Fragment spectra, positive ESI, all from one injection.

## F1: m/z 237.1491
123.0804	2
181.0859	6	C10H13O3+ (loss of C4H8)
191.1432	14	C13H19O+ (loss of CH2O2)
193.1588	19	C13H21O+ (loss of CO2)
195.1380	100	C12H19O2+ (loss of C2H2O)
209.1535	5	C13H21O2+ (loss of CO)
219.1384	5	C14H19O2+ (loss of H2O)
Annotation: The ion is C14H21O3+. (p = 0.99). tR 502 s.

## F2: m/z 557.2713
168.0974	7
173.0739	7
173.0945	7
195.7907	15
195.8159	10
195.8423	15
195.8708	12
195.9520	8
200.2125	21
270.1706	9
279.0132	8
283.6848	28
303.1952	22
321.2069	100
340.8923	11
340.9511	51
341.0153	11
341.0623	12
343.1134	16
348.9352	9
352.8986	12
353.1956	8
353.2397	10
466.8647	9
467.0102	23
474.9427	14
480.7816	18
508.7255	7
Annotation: Not annotated. tR 505 s.

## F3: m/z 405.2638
195.8178	2
200.2116	2
209.1325	30	C16H17+
223.1484	2
227.1427	3
261.1489	3
270.2214	2
293.1903	2
305.2274	3
315.2112	20
333.2213	46	C24H29O+ (loss of H8O4)
340.9607	6
351.2323	61	C24H31O2+ (loss of 3 H2O)
352.9422	2
369.2426	100	C24H33O3+ (loss of 2 H2O)
387.2532	10	C24H35O4+ (loss of H2O)
Annotation: Likely formula C24H36O5 ([M+H]+, ion C24H37O5+). Class: Steroids and steroid derivatives. (p = 0.87). tR 514 s.
Structure candidates for C24H36O5 [M+H]+, most likely first: 12alpha-hydroxy-3,7-diketocholanic acid, CC(CCC(=O)O)C1CCC2C3C(=O)CC4CC(=O)CCC4(C)C3CC(O)C12C, p=0.12; 3alpha,12alpha-Dihydroxy-6-oxo-5beta-chol-7-en-24-oic Acid, CC(CCC(=O)O)C1CCC2C3=CC(=O)C4CC(O)CCC4(C)C3CC(O)C21C, p=0.06; not listed, p=0.82

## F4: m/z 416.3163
131.0334	4
131.0743	3
135.1169	3
149.1319	4
189.1641	4
195.7726	4
195.8028	3
195.8438	3
200.2103	5
203.1796	5	C15H23+
217.1958	3
240.1606	4
252.1594	7	C14H22NO3+
254.1729	3
266.1763	5
268.1910	4
270.1531	3
280.1915	7
299.2752	3
306.2068	5	C18H28NO3+
320.2218	7	C19H30NO3+ (loss of C7H12)
323.2739	77
334.2390	4
340.9659	11
341.2843	100	C24H37O+ (loss of C2H5NO2)
343.1180	4
370.3130	4
398.3061	8
Annotation: Glycolithocholic acid, CC(CCC(=O)NCC(=O)O)C1CCC2C3CCC4CC(O)CCC4(C)C3CCC12C or a close isomer (C26H43NO4, [M+H-H2O]+). Class: Steroids and steroid derivatives. (p = 0.97). tR 564 s.
Structure candidates for C26H43NO4 [M+H-H2O]+, most likely first: Glycolithocholic acid, CC(CCC(=O)NCC(=O)O)C1CCC2C3CCC4CC(O)CCC4(C)C3CCC12C, p=0.32; not listed, p=0.68

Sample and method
Organism: Homo sapiens
Acquired on: LTQ Orbitrap
Treatment: bilberry (Vaccinium myrtillus) supplement
Material: urine
Method: positive ionization, DDA, LTQ Orbitrap
Time: 60 min
Data set: FBMN Bilberry Blueberry Intervention Human Trial Urine
Tags: Metabolomics, Clinical trial, Human Urine, High Resolution LC-MS
